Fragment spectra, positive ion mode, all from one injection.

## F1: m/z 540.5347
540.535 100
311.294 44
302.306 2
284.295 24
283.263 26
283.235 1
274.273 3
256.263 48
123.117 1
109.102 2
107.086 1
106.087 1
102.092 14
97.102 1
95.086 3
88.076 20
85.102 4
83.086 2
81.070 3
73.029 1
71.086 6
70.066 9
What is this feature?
Ion formula C34H70NO3+; adduct and structure open. (p = 0.99). Retention 813 s.
Peaks: 70.066: C4H8N+ | 71.086: C5H11+ | 81.070: C6H9+ | 83.086: C6H11+ | 85.102: C6H13+ | 88.076: C4H10NO+ | 95.086: C7H11+ | 102.092: C5H12NO+ | 256.263: C16H34NO+ | 283.263: C18H35O2+ | 284.295: C18H38NO+ | 311.294: C20H39O2+ | 540.535: precursor

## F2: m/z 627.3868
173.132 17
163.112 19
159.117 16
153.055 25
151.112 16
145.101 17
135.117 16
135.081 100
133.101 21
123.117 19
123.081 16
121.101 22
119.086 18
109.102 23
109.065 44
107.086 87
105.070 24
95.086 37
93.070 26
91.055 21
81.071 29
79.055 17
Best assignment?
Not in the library, but it fragments like carbenoxolone (CC1(C(=O)O)CCC2(C)CCC3(C)C(=CC(=O)C4C5(C)CCC(OC(=O)CCC(=O)O)C(C)(C)C5CCC43C)C2C1) offset by +56.0262 = +C3H4O. So [M+H]+ of C37H54O8. Treat the relationship as a lead only. Retention 838 s.
Peaks: 79.055: C6H7+ | 81.071: C6H9+ | 91.055: C7H7+ | 93.070: C7H9+ | 95.086: C7H11+ | 105.070: C8H9+ | 107.086: C8H11+ | 109.065: C7H9O+ | 109.102: C8H13+ | 119.086: C9H11+ | 121.101: C9H13+ | 123.081: C8H11O+ | 123.117: C9H15+ | 133.101: C10H13+ | 135.081: C9H11O+ | 135.117: C10H15+ | 145.101: C11H13+ | 151.112: C10H15O+ | 159.117: C12H15+ | 163.112: C11H15O+ | 173.132: C13H17+

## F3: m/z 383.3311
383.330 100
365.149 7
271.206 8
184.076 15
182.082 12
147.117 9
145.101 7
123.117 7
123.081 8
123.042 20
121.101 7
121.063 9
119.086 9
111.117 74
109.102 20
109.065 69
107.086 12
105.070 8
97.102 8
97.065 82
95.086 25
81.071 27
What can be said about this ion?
Ion formula C27H43O+; adduct and structure open. Class: Steroids and steroid derivatives. (p = 1.00). Retention 811 s.
Chance of each structure for C27H42O [M+H]+: CC(C)=CCCC(C)C1CCC2C3CC=C4CC(=O)CCC4(C)C3CCC12C 0.30 | CCC(C)C=CC(C)C1CCC2C3CCC4=CC(=O)CCC4(C)C3CCC12C 0.06 | none of these 0.64
Peaks: 81.071: C6H9+ | 95.086: C7H11+ | 97.065: C6H9O+ | 97.102: C7H13+ | 105.070: C8H9+ | 107.086: C8H11+ | 109.065: C7H9O+ | 109.102: C8H13+ | 111.117: C8H15+ | 119.086: C9H11+ | 121.101: C9H13+ | 123.081: C8H11O+ | 123.117: C9H15+ | 145.101: C11H13+ | 147.117: C11H15+ | 271.206: C19H27O+ | 383.330: precursor

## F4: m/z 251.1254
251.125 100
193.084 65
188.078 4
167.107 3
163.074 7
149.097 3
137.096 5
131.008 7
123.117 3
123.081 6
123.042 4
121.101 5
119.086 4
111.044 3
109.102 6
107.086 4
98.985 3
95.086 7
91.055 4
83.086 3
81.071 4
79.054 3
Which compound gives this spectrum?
Ion formula C12H20NaO4+; adduct and structure open. (p = 0.96). Retention 789 s.
Peaks: 79.054: C6H7+ | 81.071: C6H9+ | 83.086: C6H11+ | 91.055: C7H7+ | 95.086: C7H11+ | 107.086: C8H11+ | 109.102: C8H13+ | 111.044: C6H7O2+ | 119.086: C9H11+ | 121.101: C9H13+ | 123.042: C5H8NaO2+ | 123.081: C8H11O+ | 123.117: C9H15+ | 137.096: C9H13O+ | 149.097: C10H13O+ | 163.074: C8H12NaO2+ (C4H8O2 lost) | 167.107: C10H15O2+ (C2H5NaO2 lost) | 193.084: C9H14NaO3+ (C3H6O lost) | 251.125: precursor

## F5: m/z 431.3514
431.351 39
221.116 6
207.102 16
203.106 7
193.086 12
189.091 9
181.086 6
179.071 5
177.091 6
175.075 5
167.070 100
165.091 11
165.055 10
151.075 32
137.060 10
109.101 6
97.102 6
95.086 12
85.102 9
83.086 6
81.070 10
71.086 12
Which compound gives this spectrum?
Ion formula C28H47O3+; adduct and structure open. (p = 0.99). Retention 889 s.
Peaks: 71.086: C5H11+ | 81.070: C6H9+ | 83.086: C6H11+ | 85.102: C6H13+ | 95.086: C7H11+ | 97.102: C7H13+ | 109.101: C8H13+ | 137.060: C8H9O2+ | 151.075: C9H11O2+ | 165.055: C9H9O3+ | 165.091: C10H13O2+ | 167.070: C9H11O3+ | 175.075: C11H11O2+ | 177.091: C11H13O2+ | 179.071: C10H11O3+ | 181.086: C10H13O3+ | 189.091: C12H13O2+ | 193.086: C11H13O3+ | 203.106: C13H15O2+ | 207.102: C12H15O3+ | 431.351: precursor

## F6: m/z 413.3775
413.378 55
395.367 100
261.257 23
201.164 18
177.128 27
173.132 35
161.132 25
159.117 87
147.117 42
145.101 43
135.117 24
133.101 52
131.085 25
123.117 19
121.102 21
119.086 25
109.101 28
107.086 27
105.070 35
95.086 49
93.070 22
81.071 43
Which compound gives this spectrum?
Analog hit: 7alpha-Hydroxycholesterol | CC(C)CCCC(C)C1CCC2C3C(O)C=C4CC(O)CCC4(C)C3CCC12C | [M+H-H2O]+ | delta +28.0313 | +C2H4. Ion formula C29H49O+. Retention 824 s.
Peaks: 81.071: C6H9+ | 93.070: C7H9+ | 95.086: C7H11+ | 105.070: C8H9+ | 107.086: C8H11+ | 109.101: C8H13+ | 119.086: C9H11+ | 121.102: C9H13+ | 123.117: C9H15+ | 131.085: C10H11+ | 133.101: C10H13+ | 135.117: C10H15+ | 145.101: C11H13+ | 147.117: C11H15+ | 159.117: C12H15+ | 161.132: C12H17+ | 173.132: C13H17+ | 177.128: C12H17O+ | 201.164: C15H21+ | 261.257: C19H33+ | 395.367: C29H47+ (H2O lost) | 413.378: precursor

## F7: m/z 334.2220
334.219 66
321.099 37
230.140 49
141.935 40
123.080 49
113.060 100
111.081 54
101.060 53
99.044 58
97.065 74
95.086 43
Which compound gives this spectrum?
Ion formula C16H32NO6+; adduct and structure open. (p = 0.94). Retention 881 s.
Peaks: 95.086: C7H11+ | 97.065: C6H9O+ | 99.044: C5H7O2+ | 101.060: C5H9O2+ | 111.081: C7H11O+ | 113.060: C6H9O2+ | 123.080: C8H11O+ | 230.140: C11H20NO4+ | 334.219: precursor

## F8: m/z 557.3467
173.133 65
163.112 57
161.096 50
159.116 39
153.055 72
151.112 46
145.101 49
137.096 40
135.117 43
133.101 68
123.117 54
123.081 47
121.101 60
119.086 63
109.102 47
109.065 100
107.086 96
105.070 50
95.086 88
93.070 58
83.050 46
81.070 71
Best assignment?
Likely formula C33H48O7 ([M+H]+, ion C33H49O7+). (p = 0.80). Retention 854 s.
Chance of each structure for C33H48O7 [M+H]+: Kazusamycin, CCC(C=CC1OC(=O)C=CC1C)=CC(C)CC=CC(C)=CC(CO)C(=O)C(C)C(O)C(C)CC(C)=CC(=O)O 0.10 | none of these 0.90
Peaks: 81.070: C6H9+ | 83.050: C5H7O+ | 93.070: C7H9+ | 95.086: C7H11+ | 105.070: C8H9+ | 107.086: C8H11+ | 109.065: C7H9O+ | 109.102: C8H13+ | 119.086: C9H11+ | 121.101: C9H13+ | 123.081: C8H11O+ | 123.117: C9H15+ | 133.101: C10H13+ | 135.117: C10H15+ | 137.096: C9H13O+ | 145.101: C11H13+ | 151.112: C10H15O+ | 153.055: C8H9O3+ | 159.116: C12H15+ | 161.096: C11H13O+ | 163.112: C11H15O+ | 173.133: C13H17+

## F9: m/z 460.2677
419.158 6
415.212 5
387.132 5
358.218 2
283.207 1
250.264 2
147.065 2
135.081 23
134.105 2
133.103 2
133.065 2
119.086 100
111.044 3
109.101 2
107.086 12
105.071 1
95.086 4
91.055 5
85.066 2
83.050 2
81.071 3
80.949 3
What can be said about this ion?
C25H35N5NaO2+ fits the precursor and fragments; [M+Na]+ of C25H35N5O2. Structure not assigned. Retention 809 s.
Peaks: 91.055: C7H7+ | 95.086: C7H11+ | 107.086: C8H11+ | 119.086: C9H11+ | 135.081: C9H11O+ | 415.212: C23H28N4NaO2+ (C2H7N lost)

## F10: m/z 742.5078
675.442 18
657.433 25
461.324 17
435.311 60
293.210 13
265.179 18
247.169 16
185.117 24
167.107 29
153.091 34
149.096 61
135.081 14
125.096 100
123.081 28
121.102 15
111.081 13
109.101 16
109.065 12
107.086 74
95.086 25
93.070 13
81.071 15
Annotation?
Nigericin, COC1CC(CC2CCC(C)C(C(C)C(=O)O)O2)OC2(OC(C)(C3CCC(C)(C4OC(C5OC(O)(CO)C(C)CC5C)CC4C)O3)CC2C)C1C or a close isomer (C40H68O11, [M+NH4]+). (p = 0.92). Retention 878 s.
Chance of each structure for C40H68O11 [M+NH4]+: Nigericin, COC1CC(CC2CCC(C)C(C(C)C(=O)O)O2)OC2(OC(C)(C3CCC(C)(C4OC(C5OC(O)(CO)C(C)CC5C)CC4C)O3)CC2C)C1C 0.19 | Abierixin, COC1CC(CC(O)CCC(C)C=C(C)C(=O)O)OC2(OC(C)(C3CCC(C)(C4OC(C5OC(O)(CO)C(C)CC5C)CC4C)O3)CC2C)C1C 0.06 | COC(=O)C(C)C1OC(CC2CC(O)C(C)C3(O2)OC(C)(C2CCC(C)(C4OC(C5OC(O)(CO)C(C)CC5C)CC4C)O2)CC3C)CCC1C (in silico) 0.04 | none of these 0.71
Peaks: 81.071: C6H9+ | 93.070: C7H9+ | 95.086: C7H11+ | 107.086: C8H11+ | 109.065: C7H9O+ | 109.101: C8H13+ | 111.081: C7H11O+ | 121.102: C9H13+ | 123.081: C8H11O+ | 125.096: C8H13O+ | 135.081: C9H11O+ | 149.096: C10H13O+ | 153.091: C9H13O2+ | 167.107: C10H15O2+ | 185.117: C10H17O3+ | 247.169: C16H23O2+ | 265.179: C16H25O3+ | 435.311: C26H43O5+

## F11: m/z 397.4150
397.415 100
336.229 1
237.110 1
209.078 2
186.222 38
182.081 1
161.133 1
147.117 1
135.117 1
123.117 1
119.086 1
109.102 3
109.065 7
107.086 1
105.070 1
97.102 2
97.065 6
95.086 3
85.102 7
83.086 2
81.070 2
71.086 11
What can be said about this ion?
Likely formula C25H52N2O ([M+H]+, ion C25H53N2O+). (p = 0.95). Retention 820 s.
Chance of each structure for C25H52N2O [M+H]+: 1,3-didodecylurea, CCCCCCCCCCCCNC(=O)NCCCCCCCCCCCC 0.20 | none of these 0.80
Peaks: 71.086: C5H11+ | 81.070: C6H9+ | 83.086: C6H11+ | 85.102: C6H13+ | 95.086: C7H11+ | 97.065: C6H9O+ | 97.102: C7H13+ | 109.065: C7H9O+ | 109.102: C8H13+ | 186.222: C12H28N+ | 397.415: precursor

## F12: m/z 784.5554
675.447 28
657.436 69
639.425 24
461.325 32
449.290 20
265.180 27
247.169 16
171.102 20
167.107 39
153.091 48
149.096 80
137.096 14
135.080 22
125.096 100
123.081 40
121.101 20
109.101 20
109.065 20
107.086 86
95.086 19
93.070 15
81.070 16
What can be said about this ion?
Likely formula C43H74O11 ([M+NH4]+, ion C43H78NO11+). (p = 0.91). Retention 909 s.
Peaks: 81.070: C6H9+ | 93.070: C7H9+ | 95.086: C7H11+ | 107.086: C8H11+ | 109.065: C7H9O+ | 109.101: C8H13+ | 121.101: C9H13+ | 123.081: C8H11O+ | 125.096: C8H13O+ | 135.080: C9H11O+ | 137.096: C9H13O+ | 149.096: C10H13O+ | 153.091: C9H13O2+ | 167.107: C10H15O2+ | 171.102: C9H15O3+ | 247.169: C16H23O2+ | 265.180: C16H25O3+ | 449.290: C26H41O6+

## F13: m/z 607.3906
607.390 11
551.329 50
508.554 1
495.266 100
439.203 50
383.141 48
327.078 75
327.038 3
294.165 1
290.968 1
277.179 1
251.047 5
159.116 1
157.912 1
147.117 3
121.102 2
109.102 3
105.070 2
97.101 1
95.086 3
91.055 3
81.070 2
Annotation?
Likely formula C38H55O4P ([M+H]+, ion C38H56O4P+). Class: Organic phosphoric acids and derivatives. (p = 0.96). Retention 874 s.
Chance of each structure for C38H55O4P [M+H]+: CC(C)(C)c1ccc(OP(=O)(Oc2ccc(C(C)(C)C)cc2C(C)(C)C)Oc2ccc(C(C)(C)C)cc2C(C)(C)C)cc1 (in silico) 0.15 | (2-tert-butylphenyl) bis(2,4-ditert-butylphenyl) phosphate, CC(C)(C)c1ccc(OP(=O)(Oc2ccccc2C(C)(C)C)Oc2ccc(C(C)(C)C)cc2C(C)(C)C)c(C(C)(C)C)c1 0.14 | none of these 0.71
Peaks: 251.047: C12H12O4P+ | 327.078: C18H16O4P+ | 383.141: C22H24O4P+ | 439.203: C26H32O4P+ | 495.266: C30H40O4P+ | 551.329: C34H48O4P+ (C4H8 lost) | 607.390: precursor

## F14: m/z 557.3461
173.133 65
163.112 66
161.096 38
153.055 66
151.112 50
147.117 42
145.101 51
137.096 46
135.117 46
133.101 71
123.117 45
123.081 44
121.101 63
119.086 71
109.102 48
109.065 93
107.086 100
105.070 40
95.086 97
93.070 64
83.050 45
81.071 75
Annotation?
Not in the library, but it fragments like 11-Keto-beta-boswellic acid (CC1CCC2(C)CCC3(C)C(=CC(=O)C4C5(C)CCC(O)C(C)(C(=O)O)C5CCC43C)C2C1C) offset by +86.0004 = +C3H2O3. So [M+H]+ of C33H48O7. The scaffold is a hypothesis. Retention 830 s.
Peaks: 81.071: C6H9+ | 93.070: C7H9+ | 95.086: C7H11+ | 105.070: C8H9+ | 107.086: C8H11+ | 109.065: C7H9O+ | 109.102: C8H13+ | 119.086: C9H11+ | 121.101: C9H13+ | 123.081: C8H11O+ | 123.117: C9H15+ | 133.101: C10H13+ | 135.117: C10H15+ | 137.096: C9H13O+ | 145.101: C11H13+ | 147.117: C11H15+ | 151.112: C10H15O+ | 153.055: C8H9O3+ | 161.096: C11H13O+ | 163.112: C11H15O+ | 173.133: C13H17+

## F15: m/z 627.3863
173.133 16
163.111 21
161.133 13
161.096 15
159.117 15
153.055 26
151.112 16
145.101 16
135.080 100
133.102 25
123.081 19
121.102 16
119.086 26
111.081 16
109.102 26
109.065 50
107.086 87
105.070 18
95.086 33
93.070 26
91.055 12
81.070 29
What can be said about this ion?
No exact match. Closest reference: carbenoxolone, CC1(C(=O)O)CCC2(C)CCC3(C)C(=CC(=O)C4C5(C)CCC(OC(=O)CCC(=O)O)C(C)(C)C5CCC43C)C2C1 ([M+H]+ 571.3629), shifted by +56.0262 (+C3H4O). So [M+H]+ of C37H54O8. Treat the relationship as a lead only. Retention 813 s.
Peaks: 81.070: C6H9+ | 91.055: C7H7+ | 93.070: C7H9+ | 95.086: C7H11+ | 105.070: C8H9+ | 107.086: C8H11+ | 109.065: C7H9O+ | 109.102: C8H13+ | 111.081: C7H11O+ | 119.086: C9H11+ | 121.102: C9H13+ | 123.081: C8H11O+ | 133.102: C10H13+ | 135.080: C9H11O+ | 145.101: C11H13+ | 151.112: C10H15O+ | 159.117: C12H15+ | 161.096: C11H13O+ | 161.133: C12H17+ | 163.111: C11H15O+ | 173.133: C13H17+

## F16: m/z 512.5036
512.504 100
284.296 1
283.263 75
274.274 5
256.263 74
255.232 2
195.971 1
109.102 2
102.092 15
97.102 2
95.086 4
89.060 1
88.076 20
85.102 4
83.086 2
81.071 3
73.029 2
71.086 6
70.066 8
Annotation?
Ion formula C32H66NO3+; adduct and structure open. (p = 0.99). Retention 783 s.
Peaks: 70.066: C4H8N+ | 71.086: C5H11+ | 81.071: C6H9+ | 85.102: C6H13+ | 88.076: C4H10NO+ | 95.086: C7H11+ | 102.092: C5H12NO+ | 256.263: C16H34NO+ | 274.274: C16H36NO2+ | 283.263: C18H35O2+ | 512.504: precursor

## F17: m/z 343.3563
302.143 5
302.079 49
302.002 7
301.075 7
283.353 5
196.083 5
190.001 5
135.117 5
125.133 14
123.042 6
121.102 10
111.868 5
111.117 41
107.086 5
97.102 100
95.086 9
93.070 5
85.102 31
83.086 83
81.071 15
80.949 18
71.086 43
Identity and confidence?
Likely formula C22H46O2 ([M+H]+, ion C22H47O2+). Class: Fatty Acyls. (p = 0.91). Retention 798 s.
Peaks: 71.086: C5H11+ | 81.071: C6H9+ | 83.086: C6H11+ | 85.102: C6H13+ | 95.086: C7H11+ | 97.102: C7H13+ | 111.117: C8H15+ | 125.133: C9H17+

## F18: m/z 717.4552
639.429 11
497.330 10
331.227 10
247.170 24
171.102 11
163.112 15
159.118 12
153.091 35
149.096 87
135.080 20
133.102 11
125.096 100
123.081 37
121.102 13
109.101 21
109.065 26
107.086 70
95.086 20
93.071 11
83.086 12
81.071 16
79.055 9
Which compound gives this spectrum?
Ion formula C41H65O10+; adduct and structure open. (p = 0.93). Retention 790 s.
Peaks: 79.055: C6H7+ | 81.071: C6H9+ | 83.086: C6H11+ | 93.071: C7H9+ | 95.086: C7H11+ | 107.086: C8H11+ | 109.065: C7H9O+ | 109.101: C8H13+ | 121.102: C9H13+ | 123.081: C8H11O+ | 125.096: C8H13O+ | 133.102: C10H13+ | 135.080: C9H11O+ | 149.096: C10H13O+ | 153.091: C9H13O2+ | 159.118: C12H15+ | 163.112: C11H15O+ | 171.102: C9H15O3+ | 247.170: C16H23O2+ | 331.227: C21H31O3+

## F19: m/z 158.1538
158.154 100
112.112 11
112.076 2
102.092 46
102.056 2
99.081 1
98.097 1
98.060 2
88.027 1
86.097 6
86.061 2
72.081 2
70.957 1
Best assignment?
Likely formula C9H19NO ([M+H]+, ion C9H20NO+). (p = 0.93). Retention 788 s.
Chance of each structure for C9H19NO [M+H]+: N,N-dibutylformamide, CCCCN(C=O)CCCC 0.11 | N-(2-methylpropyl)pentanamide, CCCCC(=O)NCC(C)C 0.04 | none of these 0.85
Peaks: 72.081: C4H10N+ (C5H10O lost) | 86.061: C4H8NO+ (C5H12 lost) | 86.097: C5H12N+ (C4H8O lost) | 102.092: C5H12NO+ (C4H8 lost) | 112.112: C7H14N+ (C2H6O lost) | 158.154: precursor

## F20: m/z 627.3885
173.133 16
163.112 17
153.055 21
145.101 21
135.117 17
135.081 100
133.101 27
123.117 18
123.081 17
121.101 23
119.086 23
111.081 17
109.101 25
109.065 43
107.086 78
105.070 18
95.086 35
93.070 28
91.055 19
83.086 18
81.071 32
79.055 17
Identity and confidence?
C37H55O8+ fits the precursor and fragments; [M+H]+ of C37H54O8. Structure not assigned. Retention 872 s.
Peaks: 79.055: C6H7+ | 81.071: C6H9+ | 83.086: C6H11+ | 91.055: C7H7+ | 93.070: C7H9+ | 95.086: C7H11+ | 105.070: C8H9+ | 107.086: C8H11+ | 109.065: C7H9O+ | 109.101: C8H13+ | 111.081: C7H11O+ | 119.086: C9H11+ | 121.101: C9H13+ | 123.081: C8H11O+ | 123.117: C9H15+ | 133.101: C10H13+ | 135.081: C9H11O+ | 135.117: C10H15+ | 145.101: C11H13+ | 153.055: C8H9O3+ | 163.112: C11H15O+ | 173.133: C13H17+

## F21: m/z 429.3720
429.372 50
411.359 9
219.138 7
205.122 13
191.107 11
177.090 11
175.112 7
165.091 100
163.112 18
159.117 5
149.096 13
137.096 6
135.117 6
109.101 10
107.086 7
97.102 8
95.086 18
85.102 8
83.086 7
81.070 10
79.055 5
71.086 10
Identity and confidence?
Ion formula C29H49O2+; adduct and structure open. Class: Steroids and steroid derivatives. (p = 1.00). Retention 876 s.
Peaks: 71.086: C5H11+ | 79.055: C6H7+ | 81.070: C6H9+ | 83.086: C6H11+ | 85.102: C6H13+ | 95.086: C7H11+ | 97.102: C7H13+ | 107.086: C8H11+ | 109.101: C8H13+ | 135.117: C10H15+ | 137.096: C9H13O+ | 149.096: C10H13O+ | 159.117: C12H15+ | 163.112: C11H15O+ | 165.091: C10H13O2+ | 175.112: C12H15O+ | 177.090: C11H13O2+ | 191.107: C12H15O2+ | 205.122: C13H17O2+ | 219.138: C14H19O2+ | 429.372: precursor

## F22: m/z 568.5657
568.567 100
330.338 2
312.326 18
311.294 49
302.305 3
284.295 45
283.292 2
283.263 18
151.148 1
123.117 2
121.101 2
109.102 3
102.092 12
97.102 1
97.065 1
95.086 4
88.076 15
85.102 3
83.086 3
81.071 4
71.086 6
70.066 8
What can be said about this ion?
Ion formula C36H74NO3+; adduct and structure open. Class: Fatty Acyls. (p = 0.99). Retention 847 s.
Peaks: 71.086: C5H11+ | 81.071: C6H9+ | 83.086: C6H11+ | 85.102: C6H13+ | 95.086: C7H11+ | 109.102: C8H13+ | 283.263: C18H35O2+ | 284.295: C18H38NO+ | 302.305: C18H40NO2+ | 311.294: C20H39O2+ | 312.326: C20H42NO+ | 330.338: C20H44NO2+ | 568.567: precursor

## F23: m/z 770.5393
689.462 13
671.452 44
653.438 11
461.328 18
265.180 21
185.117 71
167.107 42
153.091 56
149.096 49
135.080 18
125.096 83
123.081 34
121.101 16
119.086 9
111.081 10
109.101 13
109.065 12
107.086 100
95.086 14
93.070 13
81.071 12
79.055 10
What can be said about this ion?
Likely formula C42H72O11 ([M+NH4]+, ion C42H76NO11+). (p = 0.98). Retention 913 s.
Peaks: 79.055: C6H7+ | 81.071: C6H9+ | 93.070: C7H9+ | 95.086: C7H11+ | 107.086: C8H11+ | 109.065: C7H9O+ | 109.101: C8H13+ | 111.081: C7H11O+ | 119.086: C9H11+ | 121.101: C9H13+ | 123.081: C8H11O+ | 125.096: C8H13O+ | 135.080: C9H11O+ | 149.096: C10H13O+ | 153.091: C9H13O2+ | 167.107: C10H15O2+ | 185.117: C10H17O3+ | 265.180: C16H25O3+ | 461.328: C28H45O5+ | 671.452: C40H63O8+ (C2H13NO3 lost) | 689.462: C40H65O9+ (C2H11NO2 lost)

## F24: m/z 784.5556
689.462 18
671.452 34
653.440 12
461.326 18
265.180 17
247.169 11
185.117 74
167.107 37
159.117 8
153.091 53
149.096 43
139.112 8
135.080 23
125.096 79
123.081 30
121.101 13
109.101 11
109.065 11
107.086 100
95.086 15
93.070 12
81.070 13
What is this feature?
Likely formula C43H74O11 ([M+NH4]+, ion C43H78NO11+). (p = 0.94). Retention 885 s.
Peaks: 81.070: C6H9+ | 93.070: C7H9+ | 95.086: C7H11+ | 107.086: C8H11+ | 109.065: C7H9O+ | 109.101: C8H13+ | 121.101: C9H13+ | 123.081: C8H11O+ | 125.096: C8H13O+ | 135.080: C9H11O+ | 139.112: C9H15O+ | 149.096: C10H13O+ | 153.091: C9H13O2+ | 159.117: C12H15+ | 167.107: C10H15O2+ | 185.117: C10H17O3+ | 247.169: C16H23O2+ | 265.180: C16H25O3+ | 461.326: C28H45O5+ | 671.452: C40H63O8+ | 689.462: C40H65O9+ (C3H13NO2 lost)

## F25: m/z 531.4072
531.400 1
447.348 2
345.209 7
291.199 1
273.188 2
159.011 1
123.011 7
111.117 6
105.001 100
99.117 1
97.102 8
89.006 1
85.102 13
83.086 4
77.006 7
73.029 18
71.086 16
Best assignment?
Level 3: C30H58O5S | [M+H]+ | CCCCCCCCCCCCOC(=O)CCSCCC(=O)OCCCCCCC(O)CCCCC or isomer Branching and double-bond position are not determined by this spectrum. (Organic acids and derivatives / Carboxylic acids and derivatives). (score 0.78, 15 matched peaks). Retention 918 s.
Peaks: 71.086: C5H11+ | 73.029: C3H5O2+ | 77.006: C2H5OS+ | 83.086: C6H11+ | 85.102: C6H13+ | 89.006: C3H5OS+ | 97.102: C7H13+ | 99.117: C7H15+ | 105.001: C3H5O2S+ | 111.117: C8H15+ | 123.011: C3H7O3S+ | 159.011: C6H7O3S+ | 273.188: C15H29O2S+ | 291.199: C15H31O3S+ | 345.209: C18H33O4S+

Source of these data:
Acquired on: Q Exactive
Run type: blank
Data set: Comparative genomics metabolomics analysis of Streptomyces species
